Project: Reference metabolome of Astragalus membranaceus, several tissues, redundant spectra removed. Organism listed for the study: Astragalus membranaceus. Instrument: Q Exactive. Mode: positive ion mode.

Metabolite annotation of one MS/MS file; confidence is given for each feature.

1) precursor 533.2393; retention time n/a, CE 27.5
130.065:60[C9H8N+] 132.081:68[C9H10N+] 143.070:55[C7H11O3+] 146.060:59[C9H8NO+] 159.092:999[C10H11N2+] 170.060:97[C11H8NO+] 185.071:42[C11H9N2O+] 187.087:49[C11H11N2O+] 188.071:195[C11H10NO2+] 237.139:40[C16H17N2+] 265.133:190[C17H17N2O+] 283.144:259[C17H19N2O2+] 301.155:152[C17H21N2O3+] 311.140:58[C18H19N2O3+] 329.150:127[C18H21N2O4+] 487.234:175[C28H31N4O4+ (loss of CH2O2)] 515.229:111[C29H31N4O5+ (loss of H2O)] 533.240:120[C29H33N4O6+ precursor]
ID: Likely formula C29H32N4O6 ([M+H]+, ion C29H33N4O6+). Class: Carboxylic acids and derivatives. (p = 1.00).
Candidates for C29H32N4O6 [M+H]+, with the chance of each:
  O=C(CCCCCC(=O)NC(Cc1c[nH]c2ccccc12)C(=O)O)NC(Cc1c[nH]c2ccccc12)C(=O)O (in silico): 0.19
  other: 0.81

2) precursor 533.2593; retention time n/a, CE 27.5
85.029:126[C4H5O2+] 97.102:72[C7H13+] 99.044:72[C5H7O2+] 99.081:93[C6H11O+] 103.039:193[C4H7O3+] 107.086:121[C8H11+] 121.101:80[C9H13+] 125.096:490[C8H13O+] 127.039:213[C6H7O3+] 149.096:602[C10H13O+] 149.133:93[C11H17+] 151.112:154[C10H15O+] 153.091:189[C9H13O2+] 163.148:60[C12H19+] 167.070:164[C9H11O3+] 173.133:60[C13H17+] 191.143:238[C13H19O+] 209.154:999[C13H21O2+] 227.164:175[C13H23O3+] 270.051:62 285.075:578[C16H13O5+] 341.139:58
ID: Likely formula C25H40O12 ([M+H]+, ion C25H41O12+). (p = 0.92)

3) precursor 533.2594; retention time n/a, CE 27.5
85.029:266[C4H5O2+] 93.070:116[C7H9+] 95.086:198[C7H11+] 99.045:138[C5H7O2+] 99.081:220[C6H11O+] 103.039:360[C4H7O3+] 107.086:427[C8H11+] 121.065:123[C8H9O+] 121.102:292[C9H13+] 123.081:112[C8H11O+] 127.039:391[C6H7O3+] 133.102:167[C10H13+] 135.081:131[C9H11O+] 145.050:149[C6H9O4+] 149.096:634[C10H13O+] 149.132:192[C11H17+] 151.112:234[C10H15O+] 163.148:223[C12H19+] 173.132:227[C13H17+] 191.143:538[C13H19O+] 209.154:999[C13H21O2+] 285.075:851[C16H13O5+]
ID: C25H41O12+ fits the precursor and fragments; [M+H]+ of C25H40O12. Structure not assigned.

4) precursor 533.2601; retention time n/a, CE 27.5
56.050:467[C3H6N+] 72.045:278[C3H6NO+] 114.055:60[C5H8NO2+] 138.091:93[C8H12NO+] 139.075:262[C8H11O2+] 156.102:515[C8H14NO2+] 159.092:243[C10H11N2+] 160.076:320[C10H10NO+] 174.113:112[C8H16NO3+] 177.087:228[C6H13N2O4+] 202.086:756[C12H12NO2+] 219.113:90[C12H15N2O2+] 279.149:139 285.076:355[C16H13O5+] 297.160:999[C18H21N2O2+] 315.156:62[C14H23N2O6+] 357.181:319[C20H25N2O4+] 374.208:140[C20H28N3O4+] 473.241:305[C24H33N4O6+ (loss of C2H4O2)] 501.233:174 515.251:297[C26H35N4O7+ (loss of H2O)] 533.260:579[C26H37N4O8+ precursor]
ID: Likely formula C26H36N4O8 ([M+H]+, ion C26H37N4O8+). Class: Carboxylic acids and derivatives. (p = 0.93)

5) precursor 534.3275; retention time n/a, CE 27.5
67.055:130[C5H7+] 69.034:175[C4H5O+] 69.071:146[C5H9+] 73.029:326[C3H5O2+] 81.071:835[C6H9+] 85.029:498[C4H5O2+] 93.070:385[C7H9+] 95.086:437[C7H11+] 97.029:356[C5H5O2+] 107.086:317[C8H11+] 109.102:400[C8H13+] 115.039:217[C5H7O3+] 121.101:999[C9H13+] 123.117:195[C9H15+] 127.039:182[C6H7O3+] 133.050:190[C5H9O4+] 135.117:153[C10H15+] 145.050:185[C6H9O4+] 149.132:392[C11H17+] 205.195:288[C15H25+] 259.082:137[C11H15O7+] 295.102:233
ID: Likely formula C26H44O10 ([M+NH4]+, ion C26H48NO10+). Class: Prenol lipids. (p = 0.98).
Candidates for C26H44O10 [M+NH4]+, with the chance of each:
  CC1CCC(C(C)(C)OC2OC(COC3OCC(O)C(O)C3O)C(O)C(O)C2O)CC2=C1CCC2C: 0.08
  C=CC(C)(CCC=C(C)CCC=C(C)C)OC1OC(COC2OCC(O)C(O)C2O)C(O)C(O)C1O (in silico): 0.04
  other: 0.88

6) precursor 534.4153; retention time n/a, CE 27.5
67.055:258[C5H7+] 81.071:386[C6H9+] 93.070:219[C7H9+] 95.086:410[C7H11+] 105.070:227[C8H9+] 107.086:289[C8H11+] 109.102:999[C8H13+] 119.086:395[C9H11+] 121.101:234[C9H13+] 133.101:238[C10H13+] 135.117:200[C10H15+] 145.101:413[C11H13+] 147.117:311[C11H15+] 159.117:318[C12H15+] 161.133:243[C12H17+] 173.132:299[C13H17+] 187.148:210[C14H19+] 201.164:304[C15H21+] 403.333:358 421.347:674[C30H45O+] 463.357:191[C32H47O2+ (loss of H9NO3)] 481.369:335[C32H49O3+ (loss of 2 H2O + NH3)]
ID: Likely formula C32H52O5 ([M+NH4]+, ion C32H56NO5+). Class: Prenol lipids. (p = 0.97)

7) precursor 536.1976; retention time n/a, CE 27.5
119.049:58[C8H7O+] 147.044:999[C9H7O2+] 339.108:71[C16H19O8+]
ID: Best ion formula, uncertain: C22H34NO14+. (p = 0.73)

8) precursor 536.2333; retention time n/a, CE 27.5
69.071:363[C5H9+] 83.050:223[C5H7O+] 93.071:175[C7H9+] 97.065:839[C6H9O+] 99.045:341[C5H7O2+] 105.070:259[C8H9+] 121.065:249[C8H9O+] 125.060:830[C7H9O2+] 143.070:380[C7H11O3+] 145.101:999[C11H13+] 159.080:165 159.117:320[C12H15+] 163.112:430[C11H15O+] 173.096:903[C12H13O+] 187.112:790[C13H15O+] 191.106:193[C12H15O2+] 205.122:556[C13H17O2+] 215.106:637[C14H15O2+] 233.117:632[C14H17O3+] 251.127:400 325.165:271[C17H25O6+] 343.174:536
ID: Ion formula C23H38NO13+; adduct and structure open. (p = 0.99)

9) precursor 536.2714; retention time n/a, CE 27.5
86.097:999[C5H12N+] 120.081:837[C8H10N+] 126.055:63[C6H8NO2+] 133.061:115[C4H9N2O3+] 239.139:144[C12H19N2O3+] 257.149:108[C10H19N5O3+•] 280.129:151[C13H18N3O4+] 287.055:89[C15H11O6+] 288.058:150[C8H10N5O7+] 404.218:102[C21H30N3O5+]
ID: Likely formula C25H37N5O8 ([M+H]+, ion C25H38N5O8+). Class: Polypeptides. (p = 0.98).
Candidates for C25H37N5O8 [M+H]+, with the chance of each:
  CC(=O)NC(C(=O)NC(CC(C)C)C(=O)NC(Cc1ccccc1)C(=O)NC(CC(N)=O)C(=O)O)C(C)O (in silico): 0.12
  other: 0.88

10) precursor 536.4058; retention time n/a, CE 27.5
56.050:49[C3H6N+] 109.102:83[C8H13+] 137.096:49[C9H13O+] 153.139:59[C9H17N2+] 154.123:999[C9H16NO+] 171.149:192[C9H19N2O+] 272.201:44[C18H26NO+] 289.227:116[C18H29N2O+] 290.211:52[C18H28NO2+] 307.238:493[C18H31N2O2+] 324.264:67[C18H34N3O2+] 518.396:49[C30H52N3O4+ (loss of H2O)] 536.406:287[C30H54N3O5+ precursor]
ID: Likely formula C30H53N3O5 ([M+H]+, ion C30H54N3O5+). (p = 0.82)

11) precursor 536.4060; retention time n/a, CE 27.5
56.050:63[C3H6N+] 67.055:58[C5H7+] 81.071:42[C6H9+] 109.102:86[C8H13+] 136.112:45[C9H14N+] 137.096:45[C9H13O+] 154.123:999[C9H16NO+] 168.138:129[C10H18NO+] 195.186:54[C12H23N2+] 196.170:719[C12H22NO+] 213.196:144[C12H25N2O+] 314.248:43[C21H32NO+] 321.254:140[C19H33N2O2+] 331.274:141[C21H35N2O+] 332.258:86[C21H34NO2+] 341.244:67[C18H33N2O4+] 348.301:42[C21H38N3O+] 349.285:673[C21H37N2O2+] 366.310:51 518.394:50 536.406:541[C30H54N3O5+ precursor]
ID: Best ion formula, uncertain: C30H54N3O5+. (p = 0.58)

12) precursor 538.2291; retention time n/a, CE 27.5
70.066:42 86.097:47 133.065:44[C9H9O+] 136.076:98 137.060:999[C8H9O2+] 149.060:83[C9H9O2+] 157.076:44 161.060:180[C10H9O2+] 175.075:263[C11H11O2+] 187.076:86[C12H11O2+] 193.087:60[C11H13O3+] 203.082:64 219.081:54[C16H11O+] 247.076:45[C17H11O2+] 251.107:147[C17H15O2+] 279.102:97[C18H15O3+] 291.101:45[C19H15O3+] 311.128:255[C19H19O4+] 323.127:114 329.139:53[C19H21O5+] 341.139:126[C20H21O5+] 503.189:41
ID: [M+NH4]+ of C26H32O11. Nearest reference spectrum Dehydrodiconiferyl alcohol 4-O-beta-D-glucopyranoside, COc1cc(C2Oc3c(OC)cc(C=CCO)cc3C2CO)ccc1OC1OC(CO)C(O)C(O)C1O; the fit is partial, so an isomer is as likely. Compound class: Phenylpropanoids and polyketides > 2-arylbenzofuran flavonoids.

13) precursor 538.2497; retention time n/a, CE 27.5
69.034:182[C4H5O+] 69.071:120[C5H9+] 81.034:286[C5H5O+] 85.029:539[C4H5O2+] 87.008:204[C3H3O3+] 97.029:430[C5H5O2+] 99.045:226[C5H7O2+] 103.040:111[C4H7O3+] 105.019:245[C3H5O4+] 109.029:913[C6H5O2+] 120.081:295 127.039:999[C6H7O3+] 145.049:160[C6H9O4+] 157.076:125 159.029:202[C6H7O5+] 213.040:157[C9H9O6+] 217.098:202 231.050:300[C9H11O7+] 249.061:96[C9H13O8+] 291.070:91 375.092:216 393.103:335[C15H21O12+]
ID: Ion formula C23H40NO13+; adduct and structure open. (p = 1.00)

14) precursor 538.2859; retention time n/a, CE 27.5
69.034:156[C4H5O+] 70.066:183 72.082:284 73.029:372[C3H5O2+] 81.071:180[C6H9+] 85.029:366[C4H5O2+] 95.050:201[C6H7O+] 97.029:276[C5H5O2+] 107.086:195[C8H11+] 109.065:243[C7H9O+] 109.102:426[C8H13+] 120.081:289 121.102:261[C9H13+] 129.102:350 133.101:560[C10H13+] 167.143:190[C11H19O+] 173.132:349[C13H17+] 175.148:310[C13H19+] 191.143:266[C13H19O+] 207.113:461 209.154:999[C13H21O2+] 227.164:302[C13H23O3+]
ID: Ion formula C24H44NO12+; adduct and structure open. (p = 1.00)

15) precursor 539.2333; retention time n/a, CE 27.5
53.039:70[C4H5+] 69.034:144[C4H5O+] 69.071:156[C5H9+] 73.029:57[C3H5O2+] 81.034:341[C5H5O+] 85.029:499[C4H5O2+] 87.008:147[C3H3O3+] 97.029:310[C5H5O2+] 99.044:223[C5H7O2+] 103.039:95[C4H7O3+] 105.019:111[C3H5O4+] 109.029:702[C6H5O2+] 127.039:999[C6H7O3+] 129.019:105[C5H5O4+] 145.049:184[C6H9O4+] 147.029:52[C5H7O5+] 159.029:138[C6H7O5+] 213.039:115[C9H9O6+] 231.050:274[C9H11O7+] 291.071:134[C11H15O9+] 375.092:120 393.103:236[C15H21O12+]
ID: Ion formula C23H39O14+; adduct and structure open. (p = 0.97)

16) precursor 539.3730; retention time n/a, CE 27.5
67.055:340[C5H7+] 69.071:498[C5H9+] 81.071:443[C6H9+] 93.071:380[C7H9+] 95.086:767[C7H11+] 107.086:673[C8H11+] 109.102:740[C8H13+] 119.086:600[C9H11+] 121.102:625[C9H13+] 133.101:400[C10H13+] 145.101:503[C11H13+] 147.117:345[C11H15+] 159.116:362[C12H15+] 171.116:398[C13H15+] 195.116:321[C15H15+] 237.164:527[C18H21+] 401.320:481 419.331:326 461.342:999 479.352:630 521.361:276 539.371:821[C34H51O5+ precursor]
ID: Level 3: related to the [M+H-H2O]+ ion of Alisol F 24-acetate, CC(=O)OC(C1CC(C)C2=C3CC(O)C4C5(C)CCC(=O)C(C)(C)C5CCC4(C)C3(C)CC2O1)C(C)(C)O, with +C2H2 (+26.0157 Da). That gives C34H51O5+. Treat the relationship as a lead only.

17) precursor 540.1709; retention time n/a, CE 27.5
97.029:999[C5H5O2+] 106.029:88[C6H4NO+] 109.029:66[C6H5O2+] 124.040:68[C6H6NO2+] 220.061:130[C11H10NO4+] 400.124:201[C17H22NO10+]
ID: Ion formula C24H30NO13+; adduct and structure open. Class: Organooxygen compounds. (p = 1.00)

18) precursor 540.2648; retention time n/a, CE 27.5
53.040:70[C4H5+] 69.034:158[C4H5O+] 81.034:376[C5H5O+] 85.029:518[C4H5O2+] 87.008:216[C3H3O3+] 97.029:337[C5H5O2+] 99.045:273[C5H7O2+] 103.039:113[C4H7O3+] 105.019:283[C3H5O4+] 109.029:923[C6H5O2+] 127.039:999[C6H7O3+] 129.018:84[C5H5O4+] 145.050:168[C6H9O4+] 159.029:192[C6H7O5+] 213.039:138[C9H9O6+] 231.050:324[C9H11O7+] 249.061:125[C9H13O8+] 291.070:62 357.082:71 375.092:173 393.102:376 505.228:130[C23H37O12+ (loss of H2O + NH3)]
ID: Likely formula C23H38O13 ([M+NH4]+, ion C23H42NO13+). (p = 1.00)

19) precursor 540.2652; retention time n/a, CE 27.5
53.040:58[C4H5+] 69.034:148[C4H5O+] 81.034:188[C5H5O+] 85.029:508[C4H5O2+] 87.008:117[C3H3O3+] 97.029:217[C5H5O2+] 99.045:197[C5H7O2+] 103.040:181[C4H7O3+] 105.019:96[C3H5O4+] 109.029:556[C6H5O2+] 127.039:999[C6H7O3+] 129.019:67[C5H5O4+] 145.050:144[C6H9O4+] 159.029:60[C6H7O5+] 213.040:114[C9H9O6+] 231.050:153[C9H11O7+] 291.073:83[C11H15O9+] 375.093:260 393.103:302
ID: Likely formula C23H38O13 ([M+NH4]+, ion C23H42NO13+). (p = 1.00)

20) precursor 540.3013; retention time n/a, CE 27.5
55.055:59[C4H7+] 57.071:161[C4H9+] 69.034:53[C4H5O+] 69.071:639[C5H9+] 71.050:57[C4H7O+] 71.086:123[C5H11+] 73.066:99[C4H9O+] 85.029:262[C4H5O2+] 85.102:74[C6H13+] 89.060:391[C4H9O2+] 97.029:108[C5H5O2+] 99.045:103[C5H7O2+] 103.039:361[C4H7O3+] 109.029:51[C6H5O2+] 111.117:999[C8H15+] 127.039:399[C6H7O3+] 129.128:853[C8H17O+] 145.050:163[C6H9O4+] 163.060:101[C6H11O5+] 199.170:189[C12H23O2+] 217.180:378[C12H25O3+] 307.101:83
ID: Likely formula C24H42O12 ([M+NH4]+, ion C24H46NO12+). (p = 0.96)

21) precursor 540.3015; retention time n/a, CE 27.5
55.055:57[C4H7+] 57.071:140[C4H9+] 69.034:94[C4H5O+] 69.071:613[C5H9+] 71.050:89[C4H7O+] 71.086:108[C5H11+] 73.066:110[C4H9O+] 81.034:89[C5H5O+] 85.029:315[C4H5O2+] 89.060:434[C4H9O2+] 97.029:163[C5H5O2+] 99.044:132[C5H7O2+] 103.039:424[C4H7O3+] 109.029:43[C6H5O2+] 111.117:999[C8H15+] 127.039:457[C6H7O3+] 129.128:850[C8H17O+] 145.049:119[C6H9O4+] 163.060:169[C6H11O5+] 199.169:182[C12H23O2+] 217.180:326[C12H25O3+] 307.102:102[C12H19O9+]
ID: Likely formula C24H42O12 ([M+NH4]+, ion C24H46NO12+). (p = 0.96)

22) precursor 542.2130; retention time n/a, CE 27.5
93.070:28[C7H9+] 111.081:56[C7H11O+] 122.061:31[C7H8NO+] 136.076:34[C8H10NO+] 152.107:29[C9H14NO+] 162.091:312[C10H12NO+] 166.087:32[C9H12NO2+] 180.102:443[C10H14NO2+] 190.086:116[C11H12NO2+] 208.097:679[C11H14NO3+] 275.103:34[C14H15N2O4+] 281.092:72[C16H13N2O3+] 285.088:58[C15H13N2O4+] 303.098:87[C15H15N2O5+] 311.102:127 325.119:74[C18H17N2O4+] 327.099:110 335.124:110[C16H19N2O6+] 371.122:28 510.188:187[C26H28N3O8+ (loss of CH4O)] 524.205:31[C27H30N3O8+ (loss of H2O)] 542.213:999[C27H32N3O9+ precursor]
ID: Likely formula C27H31N3O9 ([M+H]+, ion C27H32N3O9+). (p = 0.93)

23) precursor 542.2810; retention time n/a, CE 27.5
69.034:255[C4H5O+] 73.029:85[C3H5O2+] 81.034:240[C5H5O+] 83.050:74[C5H7O+] 85.029:999[C4H5O2+] 87.008:391[C3H3O3+] 97.029:516[C5H5O2+] 99.045:159[C5H7O2+] 105.019:672[C3H5O4+] 109.029:373[C6H5O2+] 111.044:123[C6H7O2+] 127.039:861[C6H7O3+] 129.018:64[C5H5O4+] 145.050:276[C6H9O4+] 159.029:181[C6H7O5+] 213.039:63[C9H9O6+] 231.050:240[C9H11O7+] 237.075:144 249.060:153 273.060:70[C11H13O8+] 359.097:128 377.107:116
ID: Likely formula C23H40O13 ([M+NH4]+, ion C23H44NO13+). (p = 0.99)

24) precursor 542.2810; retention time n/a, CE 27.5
85.029:114[C4H5O2+] 87.008:255[C3H3O3+] 97.029:999[C5H5O2+] 105.019:184[C3H5O4+] 127.039:44[C6H7O3+] 201.040:331[C8H9O6+] 219.050:136[C8H11O7+] 345.082:74 363.092:72
ID: Likely formula C23H40O13 ([M+NH4]+, ion C23H44NO13+). (p = 0.99)

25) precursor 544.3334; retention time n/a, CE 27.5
55.055:239[C4H7+] 57.071:170[C4H9+] 69.034:56[C4H5O+] 69.071:816[C5H9+] 71.086:134[C5H11+] 83.086:479[C6H11+] 85.029:497[C4H5O2+] 85.102:184[C6H13+] 97.029:132[C5H5O2+] 97.102:999[C7H13+] 109.029:53[C6H5O2+] 111.117:732[C8H15+] 125.133:52[C9H17+] 127.039:218[C6H7O3+] 145.049:143[C6H9O4+] 177.054:43[C10H9O3+] 185.190:921[C12H25O+] 203.201:598[C12H27O2+]
ID: Likely formula C24H46O12 ([M+NH4]+, ion C24H50NO12+). Class: Fatty Acyls. (p = 1.00)
